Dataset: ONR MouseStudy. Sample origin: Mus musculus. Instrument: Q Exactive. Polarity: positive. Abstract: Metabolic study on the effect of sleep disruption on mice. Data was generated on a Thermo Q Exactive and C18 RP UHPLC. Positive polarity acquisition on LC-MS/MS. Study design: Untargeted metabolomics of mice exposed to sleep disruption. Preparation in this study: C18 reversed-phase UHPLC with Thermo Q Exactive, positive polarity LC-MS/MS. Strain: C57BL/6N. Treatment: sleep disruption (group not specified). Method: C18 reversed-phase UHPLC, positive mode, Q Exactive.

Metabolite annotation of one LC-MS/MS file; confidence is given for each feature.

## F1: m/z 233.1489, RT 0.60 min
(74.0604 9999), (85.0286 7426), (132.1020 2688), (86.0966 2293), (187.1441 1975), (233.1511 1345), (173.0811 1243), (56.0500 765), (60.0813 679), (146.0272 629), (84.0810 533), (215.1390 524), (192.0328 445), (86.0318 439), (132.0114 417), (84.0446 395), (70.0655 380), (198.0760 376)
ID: Ion C10H21N2O4+, likely [M+H]+ of C10H20N2O4; structure open. Class: Carboxylic acids and derivatives.
Peak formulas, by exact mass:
56.0500 C3H6N+
60.0813 C3H10N+
74.0604 C3H8NO+
84.0810 C5H10N+
85.0286 C4H5O2+
86.0966 C5H12N+
132.1020 C6H14NO2+
173.0811 C8H13O4+ loss of C2H8N2
187.1441 C9H19N2O2+ loss of CH2O2
215.1390 C10H19N2O3+ loss of H2O
233.1511 C10H21N2O4+ (precursor)

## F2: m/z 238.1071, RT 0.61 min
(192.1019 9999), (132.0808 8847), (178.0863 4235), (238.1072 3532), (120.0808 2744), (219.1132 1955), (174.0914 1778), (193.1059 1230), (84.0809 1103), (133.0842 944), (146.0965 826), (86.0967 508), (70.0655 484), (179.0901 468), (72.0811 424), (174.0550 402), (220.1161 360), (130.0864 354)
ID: Ion C12H16NO4+, likely [M+H]+ of C12H15NO4; structure open. Class: Carboxylic acids and derivatives.
Possible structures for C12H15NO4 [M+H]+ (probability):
2-[(2-methoxyacetyl)amino]-3-phenylpropanoic acid, COCC(=O)NC(Cc1ccccc1)C(=O)O (10%)
2-(2-carboxyethylamino)-3-phenylpropanoic acid, O=C(O)CCNC(Cc1ccccc1)C(=O)O (in silico) (5%)
other (85%)
Peak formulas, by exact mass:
70.0655 C4H8N+
72.0811 C4H10N+
84.0809 C5H10N+
86.0967 C5H12N+
120.0808 C8H10N+
132.0808 C9H10N+
146.0965 C10H12N+ loss of C2H4O4
174.0550 C10H8NO2+ loss of C2H8O2
174.0914 C11H12NO+ loss of CH2O2 + H2O
178.0863 C10H12NO2+ loss of C2H4O2
192.1019 C11H14NO2+ loss of CH2O2
238.1072 C12H16NO4+ (precursor)

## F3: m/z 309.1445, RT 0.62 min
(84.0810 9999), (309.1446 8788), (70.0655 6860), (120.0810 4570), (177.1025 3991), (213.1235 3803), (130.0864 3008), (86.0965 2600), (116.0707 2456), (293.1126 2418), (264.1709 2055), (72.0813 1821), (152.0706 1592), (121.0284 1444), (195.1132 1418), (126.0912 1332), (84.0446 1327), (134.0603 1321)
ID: Best ion formula, uncertain: C15H21N2O5+.
Peak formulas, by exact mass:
70.0655 C4H8N+
72.0813 C4H10N+
84.0446 C4H6NO+
84.0810 C5H10N+
86.0965 C5H12N+
116.0707 C5H10NO2+
120.0810 C8H10N+
121.0284 C7H5O2+
126.0912 C7H12NO+
130.0864 C6H12NO2+
134.0603 C8H8NO+
152.0706 C8H10NO2+
177.1025 C10H13N2O+
195.1132 C10H15N2O2+
213.1235 C10H17N2O3+ loss of C5H4O2
293.1126 C14H17N2O5+ loss of CH4
309.1446 C15H21N2O5+ (precursor)

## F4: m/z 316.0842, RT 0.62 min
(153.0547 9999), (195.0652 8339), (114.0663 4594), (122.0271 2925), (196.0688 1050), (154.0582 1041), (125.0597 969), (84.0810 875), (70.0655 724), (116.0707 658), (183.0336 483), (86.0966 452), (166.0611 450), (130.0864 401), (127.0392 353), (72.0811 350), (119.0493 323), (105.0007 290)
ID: Ion C13H18NO6S+, likely [M+H]+ of C13H17NO6S; structure open. Class: Carboxylic acids and derivatives.
Possible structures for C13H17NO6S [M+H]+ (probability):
COc1cc(C(CC(=O)O)SCC(N)C(=O)O)ccc1O (in silico) (22%)
other (78%)
Peak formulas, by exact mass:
70.0655 C4H8N+
84.0810 C5H10N+
86.0966 C5H12N+
122.0271 C3H8NO2S+
125.0597 C7H9O2+
130.0864 C6H12NO2+
153.0547 C8H9O3+
195.0652 C10H11O4+

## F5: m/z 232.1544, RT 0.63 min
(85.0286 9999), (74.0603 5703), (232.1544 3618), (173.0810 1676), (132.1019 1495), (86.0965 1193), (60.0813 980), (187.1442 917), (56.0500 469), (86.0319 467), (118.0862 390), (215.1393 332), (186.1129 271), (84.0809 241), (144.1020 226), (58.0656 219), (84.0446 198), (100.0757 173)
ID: CAR 4:0, C11H21NO4, [M+H]+; acylcarnitine by its class-specific fragments.
Peak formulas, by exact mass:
56.0500 C3H6N+
60.0813 C3H10N+
74.0603 C3H8NO+
85.0286 C4H5O2+
86.0965 C5H12N+
132.1019 C6H14NO2+
173.0810 C8H13O4+ loss of C3H9N
232.1544 C11H22NO4+ (precursor)

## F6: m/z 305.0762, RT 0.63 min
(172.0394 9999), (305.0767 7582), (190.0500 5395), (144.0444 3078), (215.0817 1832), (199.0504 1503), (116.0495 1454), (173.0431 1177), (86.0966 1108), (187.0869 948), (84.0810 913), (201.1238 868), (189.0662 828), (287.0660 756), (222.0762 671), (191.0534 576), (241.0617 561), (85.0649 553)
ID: The ion is C14H13N2O6+. Class: Carboxylic acids and derivatives.
Peak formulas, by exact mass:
116.0495 C8H6N+
144.0444 C9H6NO+
172.0394 C10H6NO2+
187.0869 C11H11N2O+
189.0662 C10H9N2O2+
190.0500 C10H8NO3+
199.0504 C11H7N2O2+
215.0817 C12H11N2O2+ loss of C2H2O4
222.0762 C11H12NO4+ loss of C3HNO2
241.0617 C13H9N2O3+ loss of CH2O2 + H2O
287.0660 C14H11N2O5+ loss of H2O
305.0767 C14H13N2O6+ (precursor)

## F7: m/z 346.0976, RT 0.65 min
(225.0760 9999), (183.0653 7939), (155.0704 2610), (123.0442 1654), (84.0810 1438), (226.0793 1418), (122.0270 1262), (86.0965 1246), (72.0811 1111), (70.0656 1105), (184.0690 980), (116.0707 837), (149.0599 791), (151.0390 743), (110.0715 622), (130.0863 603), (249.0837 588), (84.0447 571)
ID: Ion C14H20NO7S+, likely [M+H]+ of C14H19NO7S; structure open.
Possible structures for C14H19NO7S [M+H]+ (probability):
COc1cc(C(CC(=O)O)SCC(N)C(=O)O)cc(OC)c1O (in silico) (19%)
other (81%)
Peak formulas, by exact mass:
70.0656 C4H8N+
72.0811 C4H10N+
84.0447 C4H6NO+
84.0810 C5H10N+
86.0965 C5H12N+
116.0707 C5H10NO2+
122.0270 C3H8NO2S+
123.0442 C7H7O2+
130.0863 C6H12NO2+
149.0599 C9H9O2+
151.0390 C8H7O3+
155.0704 C8H11O3+
183.0653 C9H11O4+
225.0760 C11H13O5+

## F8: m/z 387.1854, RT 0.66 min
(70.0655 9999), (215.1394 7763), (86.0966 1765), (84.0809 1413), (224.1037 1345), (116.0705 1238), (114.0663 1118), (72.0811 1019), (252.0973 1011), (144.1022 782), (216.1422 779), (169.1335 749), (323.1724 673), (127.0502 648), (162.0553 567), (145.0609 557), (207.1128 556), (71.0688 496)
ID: Ion C16H27N4O7+, likely [M+H]+ of C16H26N4O7; structure open.
Possible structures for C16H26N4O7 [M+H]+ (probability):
CC(C)C(NC(=O)C1CCCN1C(=O)CNC(=O)C(N)CC(=O)O)C(=O)O (in silico) (19%)
other (81%)
Peak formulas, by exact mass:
70.0655 C4H8N+
72.0811 C4H10N+
84.0809 C5H10N+
86.0966 C5H12N+
114.0663 C4H8N3O+
116.0705 C5H10NO2+
127.0502 C5H7N2O2+
144.1022 C7H14NO2+
145.0609 C5H9N2O3+
162.0553 C9H8NO2+
169.1335 C9H17N2O+
207.1128 C11H15N2O2+
215.1394 C10H19N2O3+
224.1037 C10H14N3O3+
252.0973 C11H14N3O4+
323.1724 C15H23N4O4+ loss of CH2O2 + H2O

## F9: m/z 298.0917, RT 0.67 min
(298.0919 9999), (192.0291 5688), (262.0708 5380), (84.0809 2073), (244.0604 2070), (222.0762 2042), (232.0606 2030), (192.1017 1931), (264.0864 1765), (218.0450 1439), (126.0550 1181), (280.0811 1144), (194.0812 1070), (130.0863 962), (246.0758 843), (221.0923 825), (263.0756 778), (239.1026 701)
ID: Ion C13H16NO7+, likely [M+H]+ of C13H15NO7; structure open.
Peak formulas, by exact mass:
84.0809 C5H10N+
126.0550 C6H8NO2+
130.0863 C6H12NO2+
192.0291 C9H6NO4+
192.1017 C11H14NO2+
194.0812 C10H12NO3+
218.0450 C11H8NO4+ loss of C2H8O3
222.0762 C11H12NO4+ loss of C2H4O3
232.0606 C12H10NO4+ loss of CH6O3
244.0604 C13H10NO4+ loss of 3 H2O
262.0708 C13H12NO5+ loss of 2 H2O
280.0811 C13H14NO6+ loss of H2O
298.0919 C13H16NO7+ (precursor)

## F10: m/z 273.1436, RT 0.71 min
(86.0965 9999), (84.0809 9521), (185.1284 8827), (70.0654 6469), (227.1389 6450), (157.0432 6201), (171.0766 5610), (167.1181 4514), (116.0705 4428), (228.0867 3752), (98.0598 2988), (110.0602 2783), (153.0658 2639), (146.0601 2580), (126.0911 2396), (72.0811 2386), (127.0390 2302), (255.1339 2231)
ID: Ion C12H21N2O5+, likely [M+H]+ of C12H20N2O5; structure open. Class: Carboxylic acids and derivatives.
Peak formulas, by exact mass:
70.0654 C4H8N+
72.0811 C4H10N+
84.0809 C5H10N+
86.0965 C5H12N+
98.0598 C5H8NO+
110.0602 C6H8NO+
116.0705 C5H10NO2+
126.0911 C7H12NO+
127.0390 C6H7O3+
146.0601 C9H8NO+
153.0658 C7H9N2O2+
167.1181 C9H15N2O+
171.0766 C7H11N2O3+
185.1284 C9H17N2O2+ loss of C3H4O3
227.1389 C11H19N2O3+ loss of CH2O2
228.0867 C10H14NO5+ loss of C2H7N
255.1339 C12H19N2O4+ loss of H2O

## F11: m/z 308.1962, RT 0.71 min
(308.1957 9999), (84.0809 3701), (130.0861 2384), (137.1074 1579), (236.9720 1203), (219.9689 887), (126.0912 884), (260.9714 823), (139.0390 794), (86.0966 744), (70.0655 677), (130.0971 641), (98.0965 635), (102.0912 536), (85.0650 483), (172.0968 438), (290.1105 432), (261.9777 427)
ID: The ion is C16H26N3O3+.
Possible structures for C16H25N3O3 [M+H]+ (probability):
CC(=O)NC(CCCCn1c(C)nc2c1CCCC2)C(=O)O (in silico) (9%)
CC(=O)NC(CCCCn1ccnc1C1CCCC1)C(=O)O (in silico) (4%)
other (87%)
Peak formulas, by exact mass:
70.0655 C4H8N+
84.0809 C5H10N+
85.0650 C5H9O+
86.0966 C5H12N+
98.0965 C6H12N+
102.0912 C5H12NO+
126.0912 C7H12NO+
130.0861 C6H12NO2+
130.0971 C5H12N3O+
137.1074 C8H13N2+
139.0390 C7H7O3+
172.0968 C8H14NO3+
308.1957 C16H26N3O3+ (precursor)

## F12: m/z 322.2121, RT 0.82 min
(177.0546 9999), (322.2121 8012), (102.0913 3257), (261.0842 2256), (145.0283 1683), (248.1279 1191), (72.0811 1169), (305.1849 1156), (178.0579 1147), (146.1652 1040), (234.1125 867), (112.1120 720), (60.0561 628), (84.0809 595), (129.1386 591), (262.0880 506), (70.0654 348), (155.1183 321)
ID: Ion C17H28N3O3+, likely [M+H]+ of C17H27N3O3; structure open.
Possible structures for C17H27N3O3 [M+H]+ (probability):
COc1cc(C=CC(=O)NCCCCNCCCN)ccc1O (30%)
COc1cc(C=CC(=O)NCCCNCCCCN)ccc1O (in silico) (7%)
other (63%)
Peak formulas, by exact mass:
72.0811 C4H10N+
84.0809 C5H10N+
102.0913 C5H12NO+
112.1120 C7H14N+
129.1386 C7H17N2+
145.0283 C9H5O2+
146.1652 C7H20N3+
177.0546 C10H9O3+
234.1125 C13H16NO3+ loss of C4H12N2
248.1279 C14H18NO3+ loss of C3H10N2
305.1849 C17H25N2O3+ loss of NH3
322.2121 C17H28N3O3+ (precursor)

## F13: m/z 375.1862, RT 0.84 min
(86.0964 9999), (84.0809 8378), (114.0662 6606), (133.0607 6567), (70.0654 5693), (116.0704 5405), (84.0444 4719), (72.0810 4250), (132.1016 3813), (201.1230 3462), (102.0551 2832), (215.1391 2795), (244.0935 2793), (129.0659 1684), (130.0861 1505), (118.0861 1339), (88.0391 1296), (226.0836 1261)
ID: Ion C15H27N4O7+, likely [M+H]+ of C15H26N4O7; structure open.
Peak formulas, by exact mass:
70.0654 C4H8N+
72.0810 C4H10N+
84.0444 C4H6NO+
84.0809 C5H10N+
86.0964 C5H12N+
88.0391 C3H6NO2+
102.0551 C4H8NO2+
114.0662 C4H8N3O+
116.0704 C5H10NO2+
118.0861 C5H12NO2+
129.0659 C5H9N2O2+
130.0861 C6H12NO2+
132.1016 C6H14NO2+
133.0607 C4H9N2O3+
201.1230 C9H17N2O3+
215.1391 C10H19N2O3+
244.0935 C9H14N3O5+

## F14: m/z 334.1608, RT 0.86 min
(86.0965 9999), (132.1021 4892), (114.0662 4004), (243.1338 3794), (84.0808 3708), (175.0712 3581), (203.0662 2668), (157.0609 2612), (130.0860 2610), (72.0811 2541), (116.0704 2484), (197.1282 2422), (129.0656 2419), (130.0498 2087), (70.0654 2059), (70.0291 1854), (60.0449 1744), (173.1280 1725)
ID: Ion C13H24N3O7+, likely [M+H]+ of C13H23N3O7; structure open.
Peak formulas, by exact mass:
60.0449 C2H6NO+
70.0291 C3H4NO+
70.0654 C4H8N+
72.0811 C4H10N+
84.0808 C5H10N+
86.0965 C5H12N+
114.0662 C4H8N3O+
116.0704 C5H10NO2+
129.0656 C5H9N2O2+
130.0498 C5H8NO3+
130.0860 C6H12NO2+
132.1021 C6H14NO2+
157.0609 C6H9N2O3+
173.1280 C8H17N2O2+
175.0712 C6H11N2O4+
197.1282 C10H17N2O2+
203.0662 C7H11N2O5+
243.1338 C11H19N2O4+ loss of C2H5NO3

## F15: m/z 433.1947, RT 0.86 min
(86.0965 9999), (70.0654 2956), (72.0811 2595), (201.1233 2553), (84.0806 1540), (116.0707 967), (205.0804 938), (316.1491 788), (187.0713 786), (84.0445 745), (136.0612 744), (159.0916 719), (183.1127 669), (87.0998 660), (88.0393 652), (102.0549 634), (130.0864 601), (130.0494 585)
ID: Ion C17H29N4O9+, likely [M+H]+ of C17H28N4O9; structure open. Class: Polypeptides.
Peak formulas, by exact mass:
70.0654 C4H8N+
72.0811 C4H10N+
84.0445 C4H6NO+
84.0806 C5H10N+
86.0965 C5H12N+
88.0393 C3H6NO2+
102.0549 C4H8NO2+
116.0707 C5H10NO2+
130.0494 C5H8NO3+
130.0864 C6H12NO2+
136.0612 C4H10NO4+
159.0916 C10H11N2+
183.1127 C9H15N2O2+
187.0713 C7H11N2O4+
201.1233 C9H17N2O3+
316.1491 C13H22N3O6+

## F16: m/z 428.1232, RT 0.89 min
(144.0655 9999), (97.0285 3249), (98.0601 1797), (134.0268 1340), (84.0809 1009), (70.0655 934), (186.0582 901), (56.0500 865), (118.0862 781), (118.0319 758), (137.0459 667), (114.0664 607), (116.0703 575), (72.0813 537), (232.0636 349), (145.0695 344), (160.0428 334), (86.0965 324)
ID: Ion C16H22N5O7S+, likely [M+H]+ of C16H21N5O7S; structure open. Class: 5'-deoxyribonucleosides.
Possible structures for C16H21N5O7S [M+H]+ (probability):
CC(=O)NC(CCSCC1OC(n2cnc3c(O)ncnc32)C(O)C1O)C(=O)O (in silico) (19%)
other (81%)
Peak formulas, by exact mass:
56.0500 C3H6N+
70.0655 C4H8N+
72.0813 C4H10N+
84.0809 C5H10N+
97.0285 C5H5O2+
98.0601 C5H8NO+
114.0664 C4H8N3O+
116.0703 C5H10NO2+
118.0319 C4H8NOS+
118.0862 C5H12NO2+
134.0268 C4H8NO2S+
137.0459 C5H5N4O+
144.0655 C6H10NO3+
186.0582 C8H12NO2S+

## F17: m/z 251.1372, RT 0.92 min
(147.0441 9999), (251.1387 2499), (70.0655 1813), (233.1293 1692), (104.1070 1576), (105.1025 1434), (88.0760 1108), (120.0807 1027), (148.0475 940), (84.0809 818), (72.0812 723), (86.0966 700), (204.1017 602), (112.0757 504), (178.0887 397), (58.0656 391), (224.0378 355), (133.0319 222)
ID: Ion C13H19N2O3+, likely [M+H]+ of C13H18N2O3; structure open. Class: Cinnamic acids and derivatives.
Possible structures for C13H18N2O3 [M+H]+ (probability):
1-Coumaroyl-2-hydroxyputrescine, NCCC(O)CNC(=O)C=Cc1ccc(O)cc1 (33%)
other (67%)
Peak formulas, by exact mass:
70.0655 C4H8N+
72.0812 C4H10N+
84.0809 C5H10N+
86.0966 C5H12N+
88.0760 C4H10NO+
104.1070 C5H14NO+
105.1025 C4H13N2O+
112.0757 C6H10NO+
120.0807 C8H10N+
147.0441 C9H7O2+
204.1017 C12H14NO2+ loss of CH5NO
233.1293 C13H17N2O2+ loss of H2O
251.1387 C13H19N2O3+ (precursor)

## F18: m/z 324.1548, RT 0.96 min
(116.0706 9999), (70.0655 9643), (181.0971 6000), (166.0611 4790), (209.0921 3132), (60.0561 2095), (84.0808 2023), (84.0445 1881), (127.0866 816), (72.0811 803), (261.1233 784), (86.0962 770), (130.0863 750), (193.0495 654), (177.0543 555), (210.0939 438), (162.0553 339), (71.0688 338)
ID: Ion C15H22N3O5+, likely [M+H]+ of C15H21N3O5; structure open.
Possible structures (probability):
O=C1CCC(C(=O)N2CCCC2C(=O)N2CCCC2C(=O)O)N1 as [M+H]+ (in silico) (23%)
Glu-Pro-Pro, NC(CCC(=O)O)C(=O)N1CCCC1C(=O)N1CCCC1C(=O)O as [M+H-H2O]+ (5%)
other (72%)
Peak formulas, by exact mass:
70.0655 C4H8N+
72.0811 C4H10N+
84.0445 C4H6NO+
84.0808 C5H10N+
86.0962 C5H12N+
116.0706 C5H10NO2+
127.0866 C6H11N2O+
130.0863 C6H12NO2+
166.0611 C7H8N3O2+
177.0543 C10H9O3+
181.0971 C9H13N2O2+
193.0495 C10H9O4+
209.0921 C10H13N2O3+
261.1233 C14H17N2O3+ loss of CH5NO2

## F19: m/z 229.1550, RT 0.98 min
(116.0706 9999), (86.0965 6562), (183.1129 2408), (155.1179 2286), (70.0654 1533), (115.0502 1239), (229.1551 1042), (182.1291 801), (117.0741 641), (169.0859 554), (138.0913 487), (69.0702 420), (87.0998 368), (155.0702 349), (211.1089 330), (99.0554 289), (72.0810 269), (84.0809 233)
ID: Ion C11H21N2O3+, likely [M+H]+ of C11H20N2O3; structure open. Class: Carboxylic acids and derivatives.
Peak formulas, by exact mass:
69.0702 C5H9+
70.0654 C4H8N+
86.0965 C5H12N+
115.0502 C4H7N2O2+
116.0706 C5H10NO2+
138.0913 C8H12NO+ loss of C3H9NO2
155.1179 C8H15N2O+ loss of C3H6O2
169.0859 C9H13O3+ loss of C2H8N2
183.1129 C9H15N2O2+ loss of C2H6O
229.1551 C11H21N2O3+ (precursor)

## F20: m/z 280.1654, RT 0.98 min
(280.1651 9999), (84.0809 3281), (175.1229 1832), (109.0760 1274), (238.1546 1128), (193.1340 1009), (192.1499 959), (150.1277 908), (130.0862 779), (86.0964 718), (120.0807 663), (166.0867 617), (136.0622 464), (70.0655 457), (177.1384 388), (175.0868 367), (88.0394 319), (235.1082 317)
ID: Ion C14H22N3O3+, likely [M+H]+ of C14H21N3O3; structure open.
Peak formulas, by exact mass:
70.0655 C4H8N+
84.0809 C5H10N+
86.0964 C5H12N+
88.0394 C3H6NO2+
109.0760 C6H9N2+
120.0807 C8H10N+
130.0862 C6H12NO2+
136.0622 C7H8N2O+•
150.1277 C10H16N+
166.0867 C9H12NO2+
175.0868 C10H11N2O+
175.1229 C11H15N2+
177.1384 C11H17N2+
192.1499 C11H18N3+ loss of C3H4O3
193.1340 C11H17N2O+ loss of C3H5NO2
235.1082 C12H15N2O3+ loss of C2H7N
238.1546 C12H20N3O2+ loss of C2H2O
280.1651 C14H22N3O3+ (precursor)

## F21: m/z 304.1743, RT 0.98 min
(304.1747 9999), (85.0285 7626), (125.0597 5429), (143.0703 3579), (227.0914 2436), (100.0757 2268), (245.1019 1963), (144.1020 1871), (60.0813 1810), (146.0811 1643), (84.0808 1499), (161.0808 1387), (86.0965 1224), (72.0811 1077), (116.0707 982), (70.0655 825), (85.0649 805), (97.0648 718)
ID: Fragments are those of a acylcarnitine. Mass fits CAR 7:1;O2, C14H25NO6, as [M+H]+.
Peak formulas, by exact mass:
60.0813 C3H10N+
70.0655 C4H8N+
72.0811 C4H10N+
84.0808 C5H10N+
85.0285 C4H5O2+
85.0649 C5H9O+
86.0965 C5H12N+
97.0648 C6H9O+
100.0757 C5H10NO+
116.0707 C5H10NO2+
125.0597 C7H9O2+
143.0703 C7H11O3+
144.1020 C7H14NO2+
146.0811 C6H12NO3+
161.0808 C7H13O4+
227.0914 C11H15O5+ loss of C3H11NO
245.1019 C11H17O6+ loss of C3H9N
304.1747 C14H26NO6+ (precursor)

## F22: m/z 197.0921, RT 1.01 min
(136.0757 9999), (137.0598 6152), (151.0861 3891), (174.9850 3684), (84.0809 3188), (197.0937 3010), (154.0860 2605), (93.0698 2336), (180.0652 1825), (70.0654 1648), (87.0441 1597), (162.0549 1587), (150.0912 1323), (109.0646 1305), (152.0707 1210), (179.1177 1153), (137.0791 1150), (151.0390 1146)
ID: Ion C9H13N2O3+, likely [M+H]+ of C9H12N2O3; structure open.
Peak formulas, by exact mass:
70.0654 C4H8N+
84.0809 C5H10N+
87.0441 C4H7O2+
93.0698 C7H9+
109.0646 C7H9O+ loss of C2H4N2O2
136.0757 C8H10NO+ loss of CH3NO2
137.0598 C8H9O2+ loss of CH4N2O
151.0390 C8H7O3+ loss of CH6N2
151.0861 C8H11N2O+ loss of CH2O2
152.0707 C8H10NO2+ loss of CH3NO
154.0860 C8H12NO2+ loss of HNCO
162.0549 C9H8NO2+ loss of H2O + NH3
180.0652 C9H10NO3+ loss of NH3
197.0937 C9H13N2O3+ (precursor)

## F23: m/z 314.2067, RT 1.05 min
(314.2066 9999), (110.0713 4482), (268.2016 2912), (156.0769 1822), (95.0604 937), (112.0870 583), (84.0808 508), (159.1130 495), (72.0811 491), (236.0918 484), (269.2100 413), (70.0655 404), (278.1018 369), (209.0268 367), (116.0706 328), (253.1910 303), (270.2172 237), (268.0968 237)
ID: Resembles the [M+H]+ spectrum of a known compound (CCCCCCCCC(=O)NC(Cc1c[nH]cn1)C(=O)O, m/z 296.1969); the precursor differs by +H2O. Ion formula C15H28N3O4+. The scaffold is a hypothesis.
Peak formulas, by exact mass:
70.0655 C4H8N+
72.0811 C4H10N+
84.0808 C5H10N+
95.0604 C5H7N2+
110.0713 C5H8N3+
112.0870 C5H10N3+
116.0706 C5H10NO2+
156.0769 C6H10N3O2+
253.1910 C14H25N2O2+ loss of CH3NO2
268.2016 C14H26N3O2+ loss of CH2O2
270.2172 C14H28N3O2+ loss of CO2
314.2066 C15H28N3O4+ (precursor)

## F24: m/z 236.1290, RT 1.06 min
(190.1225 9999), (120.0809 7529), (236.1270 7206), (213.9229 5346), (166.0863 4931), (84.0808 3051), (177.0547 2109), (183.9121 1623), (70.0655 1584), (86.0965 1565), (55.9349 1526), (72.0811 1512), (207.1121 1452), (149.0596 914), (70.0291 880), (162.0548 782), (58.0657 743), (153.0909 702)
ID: Ion C13H18NO3+, likely [M+H]+ of C13H17NO3; structure open. Class: Carboxylic acids and derivatives.
Possible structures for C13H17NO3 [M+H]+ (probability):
2-(2-methylpropanoylamino)-3-phenylpropanoic acid, CC(C)C(=O)NC(Cc1ccccc1)C(=O)O (8%)
CC(=O)C(C)NC(Cc1ccccc1)C(=O)O (in silico) (6%)
Phe-C4:0, CCCC(=O)NC(Cc1ccccc1)C(=O)O (5%)
other (81%)
Peak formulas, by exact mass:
58.0657 C3H8N+
70.0291 C3H4NO+
70.0655 C4H8N+
72.0811 C4H10N+
84.0808 C5H10N+
86.0965 C5H12N+
120.0809 C8H10N+
149.0596 C9H9O2+ loss of C4H9NO
153.0909 C9H13O2+ loss of C4H5NO
162.0548 C9H8NO2+ loss of C4H10O
166.0863 C9H12NO2+ loss of C4H6O
177.0547 C10H9O3+ loss of C3H9N
190.1225 C12H16NO+ loss of CH2O2
236.1270 C13H18NO3+ (precursor)

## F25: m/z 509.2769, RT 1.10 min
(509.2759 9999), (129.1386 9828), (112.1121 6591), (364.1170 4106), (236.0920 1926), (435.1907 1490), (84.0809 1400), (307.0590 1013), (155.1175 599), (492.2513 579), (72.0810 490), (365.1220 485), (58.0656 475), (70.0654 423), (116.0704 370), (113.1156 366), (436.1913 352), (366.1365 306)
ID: Ion C28H37N4O5+, likely [M+H]+ of C28H36N4O5; structure open.
Peak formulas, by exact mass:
58.0656 C3H8N+
70.0654 C4H8N+
72.0810 C4H10N+
84.0809 C5H10N+
112.1121 C7H14N+
129.1386 C7H17N2+
155.1175 C8H15N2O+
236.0920 C12H14NO4+
364.1170 C21H18NO5+
435.1907 C25H27N2O5+ loss of C3H10N2
492.2513 C28H34N3O5+ loss of NH3
509.2759 C28H37N4O5+ (precursor)

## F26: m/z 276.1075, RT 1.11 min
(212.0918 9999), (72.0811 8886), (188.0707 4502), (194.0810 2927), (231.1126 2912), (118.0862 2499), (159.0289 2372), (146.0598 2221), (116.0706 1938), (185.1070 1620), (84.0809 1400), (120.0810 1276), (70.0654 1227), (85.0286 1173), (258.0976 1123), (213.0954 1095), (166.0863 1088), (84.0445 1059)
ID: The ion is C11H18NO7+. Class: Carboxylic acids and derivatives.
Peak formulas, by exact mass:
70.0654 C4H8N+
72.0811 C4H10N+
84.0445 C4H6NO+
84.0809 C5H10N+
85.0286 C4H5O2+
116.0706 C5H10NO2+
118.0862 C5H12NO2+
120.0810 C8H10N+
146.0598 C9H8NO+
159.0289 C6H7O5+
166.0863 C9H12NO2+
194.0810 C10H12NO3+ loss of CH6O4
212.0918 C10H14NO4+ loss of CH2O2 + H2O
258.0976 C11H16NO6+ loss of H2O

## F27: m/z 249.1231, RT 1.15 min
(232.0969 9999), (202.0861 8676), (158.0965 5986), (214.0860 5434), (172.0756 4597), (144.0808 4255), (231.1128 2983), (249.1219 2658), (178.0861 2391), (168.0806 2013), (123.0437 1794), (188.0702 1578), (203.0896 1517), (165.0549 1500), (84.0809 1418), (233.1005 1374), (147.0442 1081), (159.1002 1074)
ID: The ion is C13H17N2O3+.
Peak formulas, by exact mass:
84.0809 C5H10N+
123.0437 C7H7O2+
144.0808 C10H10N+
147.0442 C9H7O2+
158.0965 C11H12N+ loss of C2H5NO3
165.0549 C9H9O3+ loss of C4H8N2
168.0806 C12H10N+ loss of CH7NO3
172.0756 C11H10NO+ loss of C2H7NO2
178.0861 C10H12NO2+ loss of C3H5NO
188.0702 C11H10NO2+ loss of C2H7NO
202.0861 C12H12NO2+ loss of CH5NO
214.0860 C13H12NO2+ loss of H2O + NH3
231.1128 C13H15N2O2+ loss of H2O
232.0969 C13H14NO3+ loss of NH3
249.1219 C13H17N2O3+ (precursor)

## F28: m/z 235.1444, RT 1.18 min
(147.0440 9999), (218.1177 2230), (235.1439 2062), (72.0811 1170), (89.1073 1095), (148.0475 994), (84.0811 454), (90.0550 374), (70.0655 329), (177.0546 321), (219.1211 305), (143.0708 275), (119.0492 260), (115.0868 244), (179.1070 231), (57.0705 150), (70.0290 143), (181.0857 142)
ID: Tentative: Coumaroyl putrescin (C13H18N2O2, [M+H]+), NCCCCNC(=O)C=Cc1ccc(O)cc1, or a close isomer. Compound class: Cinnamic acids and derivatives.
Peak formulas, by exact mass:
89.1073 C4H13N2+
119.0492 C8H7O+
147.0440 C9H7O2+ loss of C4H12N2
218.1177 C13H16NO2+ loss of NH3
235.1439 C13H19N2O2+ (precursor)

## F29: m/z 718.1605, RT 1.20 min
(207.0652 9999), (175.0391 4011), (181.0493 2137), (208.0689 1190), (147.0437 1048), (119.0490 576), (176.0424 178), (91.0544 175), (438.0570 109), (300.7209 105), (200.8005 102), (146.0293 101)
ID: Not annotated.
